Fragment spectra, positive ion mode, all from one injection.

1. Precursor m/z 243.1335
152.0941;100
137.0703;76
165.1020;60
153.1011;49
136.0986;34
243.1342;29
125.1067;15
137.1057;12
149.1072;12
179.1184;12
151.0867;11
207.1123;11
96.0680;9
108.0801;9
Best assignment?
C11H19N2O4+; most likely C11H18N2O4 as [M+H]+. No structure assigned. Likely class: Diazines. (p = 0.99). Retention 62 s.
Assigned peaks: 108.0801 = C7H10N+; 125.1067 = C7H13N2+; 137.0703 = C7H9N2O+; 137.1057 = C8H13N2+; 151.0867 = C8H11N2O+; 153.1011 = C8H13N2O+; 165.1020 = C9H13N2O+; 179.1184 = C10H15N2O+; 207.1123 = C11H15N2O2+; 243.1342 = C11H19N2O4+ precursor

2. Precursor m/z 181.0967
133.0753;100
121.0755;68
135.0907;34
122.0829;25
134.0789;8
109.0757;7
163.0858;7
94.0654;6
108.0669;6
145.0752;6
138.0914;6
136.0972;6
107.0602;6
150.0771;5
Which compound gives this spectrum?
Ion formula C9H13N2O2+; adduct and structure open. (p = 1.00). Retention 65 s.
Assigned peaks: 94.0654 = C6H8N+; 107.0602 = C6H7N2+; 109.0757 = C6H9N2+; 121.0755 = C7H9N2+; 133.0753 = C8H9N2+; 138.0914 = C8H12NO+; 145.0752 = C9H9N2+; 163.0858 = C9H11N2O+

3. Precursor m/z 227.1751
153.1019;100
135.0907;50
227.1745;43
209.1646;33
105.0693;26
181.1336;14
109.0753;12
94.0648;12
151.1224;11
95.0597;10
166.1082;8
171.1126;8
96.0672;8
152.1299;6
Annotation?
C12H23N2O2+; most likely C12H22N2O2 as [M+H]+. No structure assigned. Likely class: Azoles. (p = 0.96). Retention 68 s.
Assigned peaks: 94.0648 = C6H8N+; 95.0597 = C5H7N2+; 105.0693 = C8H9+; 109.0753 = C6H9N2+; 151.1224 = C9H15N2+; 153.1019 = C8H13N2O+; 171.1126 = C8H15N2O2+; 181.1336 = C10H17N2O+; 209.1646 = C12H21N2O+; 227.1745 = C12H23N2O2+ precursor

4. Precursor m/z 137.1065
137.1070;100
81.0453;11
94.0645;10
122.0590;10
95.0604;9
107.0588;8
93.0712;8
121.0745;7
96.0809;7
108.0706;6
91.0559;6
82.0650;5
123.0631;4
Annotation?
Ion formula C8H13N2+; adduct and structure open. (p = 0.98). Retention 69 s.
Assigned peaks: 81.0453 = C4H5N2+; 82.0650 = C5H8N+; 93.0712 = C7H9+; 94.0645 = C6H8N+; 95.0604 = C5H7N2+; 96.0809 = C6H10N+; 107.0588 = C6H7N2+; 121.0745 = C7H9N2+; 137.1070 = C8H13N2+ precursor

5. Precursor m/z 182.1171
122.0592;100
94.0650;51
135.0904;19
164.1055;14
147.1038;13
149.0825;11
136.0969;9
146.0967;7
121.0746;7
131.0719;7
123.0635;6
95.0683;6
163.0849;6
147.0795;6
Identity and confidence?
C10H16NO2+; most likely C10H15NO2 as [M+H]+. No structure assigned. (p = 0.95). Retention 70 s.
Assigned peaks: 94.0650 = C6H8N+; 122.0592 = C7H8NO+; 146.0967 = C10H12N+; 164.1055 = C10H14NO+

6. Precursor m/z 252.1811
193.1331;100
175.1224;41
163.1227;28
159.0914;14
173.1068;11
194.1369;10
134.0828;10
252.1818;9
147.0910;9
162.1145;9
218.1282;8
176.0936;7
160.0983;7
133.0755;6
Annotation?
C12H22N5O+; most likely C12H21N5O as [M+H]+. No structure assigned. (p = 0.91). Retention 70 s.
Assigned peaks: 133.0755 = C8H9N2+; 159.0914 = C10H11N2+; 163.1227 = C10H15N2+; 173.1068 = C11H13N2+; 175.1224 = C11H15N2+; 193.1331 = C11H17N2O+; 252.1818 = C12H22N5O+ precursor

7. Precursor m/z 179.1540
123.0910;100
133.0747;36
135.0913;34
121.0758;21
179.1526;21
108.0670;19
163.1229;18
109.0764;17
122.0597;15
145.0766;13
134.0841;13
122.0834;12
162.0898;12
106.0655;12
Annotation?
C11H19N2+; most likely C11H18N2 as [M+H]+. No structure assigned. (p = 0.93). Retention 72 s.
Assigned peaks: 106.0655 = C7H8N+; 109.0764 = C6H9N2+; 121.0758 = C7H9N2+; 123.0910 = C7H11N2+; 163.1229 = C10H15N2+; 179.1526 = C11H19N2+ precursor
Possible structures for C11H18N2 [M+H]+ (probability): Cc1cnc(C)c(CCC(C)C)n1: 0.17; CCC(C)c1cnc(C(C)C)cn1: 0.07; CC(C)Cc1cnc(C(C)C)cn1: 0.06; something else: 0.70

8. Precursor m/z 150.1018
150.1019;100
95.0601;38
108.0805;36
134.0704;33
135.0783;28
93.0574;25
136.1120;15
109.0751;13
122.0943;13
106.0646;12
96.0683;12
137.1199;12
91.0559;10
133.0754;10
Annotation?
Ion formula C8H12N3+; adduct and structure open. (p = 0.99). Retention 73 s.
Assigned peaks: 95.0601 = C5H7N2+; 106.0646 = C7H8N+; 108.0805 = C7H10N+; 109.0751 = C6H9N2+; 133.0754 = C8H9N2+; 134.0704 = C7H8N3+

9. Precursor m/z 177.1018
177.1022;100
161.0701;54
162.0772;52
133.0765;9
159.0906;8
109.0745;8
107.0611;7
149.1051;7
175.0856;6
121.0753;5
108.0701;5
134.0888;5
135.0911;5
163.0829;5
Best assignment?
Ion formula C10H13N2O+; adduct and structure open. (p = 1.00). Retention 75 s.
Assigned peaks: 107.0611 = C6H7N2+; 109.0745 = C6H9N2+; 121.0753 = C7H9N2+; 133.0765 = C8H9N2+; 159.0906 = C10H11N2+; 161.0701 = C9H9N2O+; 177.1022 = C10H13N2O+ precursor

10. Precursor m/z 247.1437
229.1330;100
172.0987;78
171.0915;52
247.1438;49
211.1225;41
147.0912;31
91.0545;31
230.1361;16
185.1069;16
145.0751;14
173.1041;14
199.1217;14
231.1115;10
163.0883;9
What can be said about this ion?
Ion formula C14H19N2O2+; adduct and structure open. (p = 0.99). Retention 77 s.
Assigned peaks: 91.0545 = C7H7+; 145.0751 = C9H9N2+; 171.0915 = C11H11N2+; 185.1069 = C12H13N2+; 199.1217 = C13H15N2+; 211.1225 = C14H15N2+; 229.1330 = C14H17N2O+; 231.1115 = C13H15N2O2+; 247.1438 = C14H19N2O2+ precursor

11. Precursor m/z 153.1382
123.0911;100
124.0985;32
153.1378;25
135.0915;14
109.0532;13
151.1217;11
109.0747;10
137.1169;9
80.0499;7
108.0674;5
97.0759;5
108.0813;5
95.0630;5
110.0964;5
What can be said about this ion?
Ion formula C9H17N2+; adduct and structure open. Likely class: Azoles. (p = 1.00). Retention 77 s.
Assigned peaks: 80.0499 = C5H6N+; 97.0759 = C5H9N2+; 108.0813 = C7H10N+; 109.0747 = C6H9N2+; 110.0964 = C7H12N+; 123.0911 = C7H11N2+; 153.1378 = C9H17N2+ precursor

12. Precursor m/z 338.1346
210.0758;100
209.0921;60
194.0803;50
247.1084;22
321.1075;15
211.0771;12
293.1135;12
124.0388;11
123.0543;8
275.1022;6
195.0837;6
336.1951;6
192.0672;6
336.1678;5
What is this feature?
Ion formula C15H20N3O6+; adduct and structure open. Likely class: Carboxylic acids and derivatives. (p = 0.97). Retention 78 s.
Assigned peaks: 123.0543 = C6H7N2O+; 124.0388 = C6H6NO2+; 194.0803 = C10H12NO3+; 209.0921 = C10H13N2O3+; 210.0758 = C10H12NO4+; 247.1084 = C13H15N2O3+; 275.1022 = C14H15N2O4+; 293.1135 = C14H17N2O5+; 321.1075 = C15H17N2O6+

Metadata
Organism: Solanum tuberosum
MS platform: maXis
Preparation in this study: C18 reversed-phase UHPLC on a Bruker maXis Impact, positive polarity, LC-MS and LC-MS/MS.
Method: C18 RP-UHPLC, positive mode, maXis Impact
Data set: Food potato 2018
